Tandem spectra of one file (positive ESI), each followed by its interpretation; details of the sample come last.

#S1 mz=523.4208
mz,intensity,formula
83.086,45,C6H11+
85.102,187,C6H13+
87.045,87,C4H7O2+
89.060,999,
90.063,42,
97.102,50,C7H13+
101.060,230,C5H9O2+
111.117,33,
117.091,80,C6H13O2+
133.086,520,
134.089,31,
177.112,150,
283.175,66,C12H27O7+
285.278,32,
447.347,32,
479.394,106,C26H55O7+
Annotation: Likely formula C28H58O8 ([M+H]+, ion C28H59O8+). Class: Organooxygen compounds. tR 5.8 min.
Candidates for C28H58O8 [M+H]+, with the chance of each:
- CCCCCCCCCCCCCCOCCOCCOCCOCCOCCOCCOCCO 0.47
- none of these 0.53

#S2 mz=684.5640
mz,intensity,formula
83.086,46,C6H11+
85.102,189,C6H13+
87.045,120,C4H7O2+
89.060,999,
97.102,83,C7H13+
101.060,305,
111.117,46,C8H15+
115.076,46,
117.091,228,C6H13O2+
131.070,59,C6H11O3+
133.086,585,
175.133,69,
177.112,213,
221.138,41,
233.174,43,
341.341,49,C22H45O2+
447.346,43,
667.532,44,
Annotation: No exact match. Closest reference: Polidocanol, CCCCCCCCCCCCOCCOCCOCCOCCOCCOCCOCCOCCOCCO ([M+NH4]+ 600.4681), shifted by +84.0939 (+C6H12). Formula C36H74O10, [M+NH4]+. Treat the relationship as a lead only. tR 6.3 min.

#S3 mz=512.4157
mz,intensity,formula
85.102,180,C6H13+
87.045,41,C4H7O2+
89.060,999,C4H9O2+
90.063,52,
97.102,46,C7H13+
111.117,31,
117.091,50,C6H13O2+
133.086,533,
134.089,44,
177.112,165,C8H17O4+
257.247,67,C16H33O2+
301.273,43,
327.201,75,C14H31O8+
495.389,119,C26H55O8+
496.392,43,
Annotation: Ion formula C26H58NO8+; adduct and structure open. Class: Organooxygen compounds. tR 5.3 min.

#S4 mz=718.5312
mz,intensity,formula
85.102,190,C6H13+
87.045,118,C4H7O2+
89.060,999,C4H9O2+
90.063,42,
97.102,38,
99.117,32,
117.091,97,C6H13O2+
131.070,40,
133.086,543,
134.089,38,
155.179,33,
159.117,44,C12H15+
177.112,181,C8H17O4+
221.138,37,
243.232,63,C15H31O2+
287.257,40,C17H35O3+
Annotation: Likely formula C35H72O13 ([M+NH4]+, ion C35H76NO13+). Class: Organooxygen compounds. tR 5.3 min.
Candidates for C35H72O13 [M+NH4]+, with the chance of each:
- CCCCCCCCCCCOCCOCCOCCOCCOCCOCCOCCOCCOCCOCCOCCOCCO 0.48
- none of these 0.52

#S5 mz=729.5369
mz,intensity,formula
85.102,203,C6H13+
87.045,167,C4H7O2+
89.060,999,C4H9O2+
90.063,42,
97.102,34,
99.117,34,
117.091,95,C6H13O2+
131.070,40,
133.086,571,
134.089,41,
177.112,157,C8H17O4+
183.210,33,
Annotation: Ion formula C37H77O13+; adduct and structure open. Class: Organooxygen compounds. tR 5.6 min.

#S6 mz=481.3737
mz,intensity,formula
85.102,207,C6H13+
87.045,43,C4H7O2+
89.060,999,C4H9O2+
90.063,47,
97.102,52,C7H13+
117.091,52,C6H13O2+
133.086,450,
134.089,38,
177.112,106,C8H17O4+
Annotation: Ion formula C25H53O8+; adduct and structure open. Class: Organooxygen compounds. tR 5.4 min.

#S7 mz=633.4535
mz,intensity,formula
85.102,51,C6H13+
87.044,148,C4H7O2+
89.060,194,C4H9O2+
101.060,54,C5H9O2+
103.039,33,C4H7O3+
115.075,26,C6H11O2+
117.091,51,C6H13O2+
121.065,33,C8H9O+
131.070,25,C6H11O3+
133.086,151,
165.091,19,C10H13O2+
175.133,19,C9H19O3+
177.112,42,C8H17O4+
247.205,35,C17H27O+
291.232,43,C19H31O2+
537.398,39,C28H57O9+
617.424,18,C31H62NaO10+
633.454,999,C32H66NaO10+ precursor
Annotation: Likely formula C32H66O10 ([M+Na]+, ion C32H66NaO10+). Class: Organooxygen compounds. Another ion of the same compound would help confirm this. tR 6.1 min.

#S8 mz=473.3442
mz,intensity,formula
85.102,23,C6H13+
87.045,16,C4H7O2+
89.060,124,
101.060,18,C5H9O2+
107.086,10,C8H11+
117.091,17,C6H13O2+
121.065,25,C8H9O+
133.086,69,
159.117,11,C12H15+
165.091,15,C10H13O2+
177.112,18,
195.123,29,C8H19O5+
315.180,27,
316.183,10,
331.193,12,
377.326,53,C21H45O5+
378.328,9,
473.345,999,C24H50NaO7+ precursor
Annotation: Likely formula C24H50O7 ([M+Na]+, ion C24H50NaO7+). Class: Organooxygen compounds. Another ion of the same compound would help confirm this. tR 5.6 min.

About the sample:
Listed for the study as a whole: Homo sapiens, environmental samples
Instrument: Orbitrap (Q-Exactive)
Study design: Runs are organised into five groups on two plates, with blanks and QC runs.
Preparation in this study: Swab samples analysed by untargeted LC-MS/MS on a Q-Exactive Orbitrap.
This injection: material: swab
MassIVE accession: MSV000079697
